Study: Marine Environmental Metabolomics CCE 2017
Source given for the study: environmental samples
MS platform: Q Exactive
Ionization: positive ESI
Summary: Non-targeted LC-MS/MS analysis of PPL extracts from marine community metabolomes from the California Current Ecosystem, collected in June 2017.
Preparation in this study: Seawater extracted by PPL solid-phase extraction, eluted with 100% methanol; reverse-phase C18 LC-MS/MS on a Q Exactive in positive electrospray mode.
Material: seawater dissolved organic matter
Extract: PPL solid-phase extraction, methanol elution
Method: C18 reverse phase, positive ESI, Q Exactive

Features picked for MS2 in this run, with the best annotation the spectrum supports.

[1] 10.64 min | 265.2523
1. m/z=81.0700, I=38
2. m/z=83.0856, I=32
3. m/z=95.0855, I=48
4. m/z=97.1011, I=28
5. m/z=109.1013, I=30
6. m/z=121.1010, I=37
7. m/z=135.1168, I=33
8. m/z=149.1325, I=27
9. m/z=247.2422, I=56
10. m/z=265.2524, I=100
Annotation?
The ion is C18H33O+. Likely class: Fatty Acyls.
Assigned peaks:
81.0700: C6H9+
83.0856: C6H11+
95.0855: C7H11+
97.1011: C7H13+
109.1013: C8H13+
121.1010: C9H13+
135.1168: C10H15+
149.1325: C11H17+
247.2422: C18H31+ (H2O lost)
265.2524: C18H33O+ (precursor)

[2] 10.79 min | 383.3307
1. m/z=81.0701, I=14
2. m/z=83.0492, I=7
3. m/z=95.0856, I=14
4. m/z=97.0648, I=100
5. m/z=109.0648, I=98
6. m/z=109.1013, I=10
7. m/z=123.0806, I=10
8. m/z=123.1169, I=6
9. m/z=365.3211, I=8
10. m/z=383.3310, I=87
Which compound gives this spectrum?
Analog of Brassicasterol (CC(C)C(C)C=CC(C)C1CCC2C3CC=C4CC(O)CCC4(C)C3CCC12C); mass difference -16.0313, -CH4. (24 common, 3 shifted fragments) So [M+H]+ of C27H42O. The scaffold is a hypothesis.
Assigned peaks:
81.0701: C6H9+
83.0492: C5H7O+
95.0856: C7H11+
97.0648: C6H9O+
109.0648: C7H9O+
123.0806: C8H11O+
123.1169: C9H15+
365.3211: C27H41+ (H2O lost)
383.3310: C27H43O+ (precursor)

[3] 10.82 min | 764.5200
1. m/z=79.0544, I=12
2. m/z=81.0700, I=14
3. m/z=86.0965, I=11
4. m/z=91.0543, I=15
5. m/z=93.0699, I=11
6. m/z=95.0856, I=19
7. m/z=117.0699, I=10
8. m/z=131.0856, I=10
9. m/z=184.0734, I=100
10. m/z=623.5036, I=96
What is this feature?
The ion is C43H75NO8P+. Likely class: Glycerophospholipids.
Assigned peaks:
79.0544: C6H7+
81.0700: C6H9+
86.0965: C5H12N+
91.0543: C7H7+
93.0699: C7H9+
95.0856: C7H11+
117.0699: C9H9+
131.0856: C10H11+
184.0734: C5H15NO4P+
623.5036: C41H67O4+

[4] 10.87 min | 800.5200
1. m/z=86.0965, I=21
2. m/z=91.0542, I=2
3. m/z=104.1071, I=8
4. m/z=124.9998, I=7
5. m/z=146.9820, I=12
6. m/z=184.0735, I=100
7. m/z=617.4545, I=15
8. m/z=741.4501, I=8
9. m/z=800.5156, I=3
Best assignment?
The ion is C44H76NNaO8P+. Likely class: Glycerophospholipids.
Assigned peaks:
86.0965: C5H12N+
104.1071: C5H14NO+
146.9820: C2H5NaO4P+
800.5156: C44H76NNaO8P+ (precursor)

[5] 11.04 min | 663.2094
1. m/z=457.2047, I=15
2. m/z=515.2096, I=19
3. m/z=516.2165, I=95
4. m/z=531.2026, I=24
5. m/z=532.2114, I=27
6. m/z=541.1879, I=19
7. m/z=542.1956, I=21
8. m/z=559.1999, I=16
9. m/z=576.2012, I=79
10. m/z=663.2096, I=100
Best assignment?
Not annotated.

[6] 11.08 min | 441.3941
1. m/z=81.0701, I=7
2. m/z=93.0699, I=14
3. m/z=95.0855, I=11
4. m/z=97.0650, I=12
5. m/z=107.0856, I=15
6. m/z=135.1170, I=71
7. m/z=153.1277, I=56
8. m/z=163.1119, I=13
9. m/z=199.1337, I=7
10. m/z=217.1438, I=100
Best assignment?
Ion C27H53O4+, likely [M+H]+ of C27H52O4; structure open. Likely class: Fatty Acyls.
Assigned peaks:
81.0701: C6H9+
93.0699: C7H9+
95.0855: C7H11+
97.0650: C6H9O+
107.0856: C8H11+
135.1170: C10H15+
153.1277: C10H17O+
163.1119: C11H15O+
199.1337: C11H19O3+
217.1438: C11H21O4+
Candidates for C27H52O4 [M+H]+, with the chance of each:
dioctyl undecanedioate, CCCCCCCCOC(=O)CCCCCCCCCC(=O)OCCCCCCCC (in silico) (14%)
11-(2-hexyldecoxy)-11-oxoundecanoic acid, CCCCCCCCC(CCCCCC)COC(=O)CCCCCCCCCC(=O)O (4%)
CCCCCCCCCCCCCCCCOC(=O)CCCCCCCCCC(=O)O (in silico) (3%)
not listed (79%)

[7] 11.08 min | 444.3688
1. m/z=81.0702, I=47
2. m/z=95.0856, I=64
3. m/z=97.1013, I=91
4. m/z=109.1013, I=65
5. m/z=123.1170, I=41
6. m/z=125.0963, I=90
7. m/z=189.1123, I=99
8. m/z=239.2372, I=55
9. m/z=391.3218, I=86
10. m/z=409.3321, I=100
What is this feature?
The ion is C25H50NO5+.
Assigned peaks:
81.0702: C6H9+
95.0856: C7H11+
97.1013: C7H13+
109.1013: C8H13+
123.1170: C9H15+
125.0963: C8H13O+
189.1123: C9H17O4+
239.2372: C16H31O+
391.3218: C25H43O3+ (2 H2O + NH3 lost)
409.3321: C25H45O4+ (H2O + NH3 lost)

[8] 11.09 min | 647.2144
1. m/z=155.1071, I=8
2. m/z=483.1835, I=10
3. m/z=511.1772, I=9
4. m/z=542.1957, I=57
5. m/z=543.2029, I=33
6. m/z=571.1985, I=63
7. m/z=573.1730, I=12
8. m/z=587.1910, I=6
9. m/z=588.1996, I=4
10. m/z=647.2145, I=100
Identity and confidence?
Ion C36H31N4O8+, likely [M+H]+ of C36H30N4O8; structure open. Likely class: Tetrapyrroles and derivatives.
Assigned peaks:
155.1071: C9H15O2+
542.1957: C35H28NO5+
571.1985: C34H27N4O5+ (C2H4O3 lost)
587.1910: C34H27N4O6+ (C2H4O2 lost)
647.2145: C36H31N4O8+ (precursor)
